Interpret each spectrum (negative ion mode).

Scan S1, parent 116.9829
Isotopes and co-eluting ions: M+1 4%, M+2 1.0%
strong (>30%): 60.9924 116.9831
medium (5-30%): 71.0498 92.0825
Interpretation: The ion is C3HO5-. (p = 1.00). Elutes at 4.8 min. CE 40.
Peaks: 60.9924 CHO3- (loss of C2O2) | 116.9831 precursor

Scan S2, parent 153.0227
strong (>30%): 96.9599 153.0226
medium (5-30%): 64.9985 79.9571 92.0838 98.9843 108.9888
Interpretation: Likely formula C4H10O4S ([M-H]-, ion C4H9O4S-). Class: Organic sulfuric acids and derivatives. (p = 0.99). Elutes at 5.4 min. CE 40.
Peaks: 96.9599 HO4S- (loss of C4H8) | 153.0226 precursor
Structure candidates for C4H10O4S [M-H]-, most likely first: Butyl hydrogen sulfate, CCCCOS(=O)(=O)O: 0.29 | 2-methylpropyl hydrogen sulfate, CC(C)COS(=O)(=O)O: 0.05 | not listed: 0.66

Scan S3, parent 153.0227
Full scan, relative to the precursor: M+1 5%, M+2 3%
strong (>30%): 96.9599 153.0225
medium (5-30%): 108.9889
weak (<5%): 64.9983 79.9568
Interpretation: Likely formula C4H10O4S ([M-H]-, ion C4H9O4S-). Class: Organic sulfuric acids and derivatives. (p = 1.00). Elutes at 6.0 min. CE 40.
Peaks: 96.9599 HO4S- (loss of C4H8) | 153.0225 precursor
Structure candidates for C4H10O4S [M-H]-, most likely first: Butyl hydrogen sulfate, CCCCOS(=O)(=O)O: 0.29 | 2-methylpropyl hydrogen sulfate, CC(C)COS(=O)(=O)O: 0.05 | not listed: 0.66

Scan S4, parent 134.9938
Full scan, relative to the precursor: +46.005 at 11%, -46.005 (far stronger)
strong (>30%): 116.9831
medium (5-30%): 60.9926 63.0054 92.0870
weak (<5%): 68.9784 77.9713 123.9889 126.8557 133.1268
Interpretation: The ion is C3H3O6-. This ion alone may not settle the call. (p = 0.91). Elutes at 5.7 min. CE 40.
Peaks: 60.9926 CHO3- (loss of C2H2O3) | 116.9831 C3HO5- (loss of H2O)

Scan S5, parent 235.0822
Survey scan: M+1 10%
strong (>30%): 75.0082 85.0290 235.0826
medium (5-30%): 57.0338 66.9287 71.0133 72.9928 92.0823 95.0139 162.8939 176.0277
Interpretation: Likely formula C9H16O7 ([M-H]-, ion C9H15O7-). Class: Organooxygen compounds. (p = 0.98). Elutes at 5.4 min. CE 40.
Peaks: 57.0338 C3H5O- (loss of C6H10O6) | 71.0133 C3H3O2- (loss of C6H12O5) | 72.9928 C2HO3- (loss of C7H14O4) | 75.0082 C2H3O3- (loss of C7H12O4) | 85.0290 C4H5O2- (loss of C5H10O5) | 95.0139 C5H3O2- (loss of C4H12O5) | 235.0826 precursor

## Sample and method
Organism: Canis lupus familiaris
MS platform: Thermo Q Exactive Orbitrap
Study design: Serum metabolomes of diabetic dogs were compared with breed-matched healthy control dogs to test whether they resemble human type 1 diabetes. Untargeted LC-MS was run in positive and negative ion modes.
Material: serum
This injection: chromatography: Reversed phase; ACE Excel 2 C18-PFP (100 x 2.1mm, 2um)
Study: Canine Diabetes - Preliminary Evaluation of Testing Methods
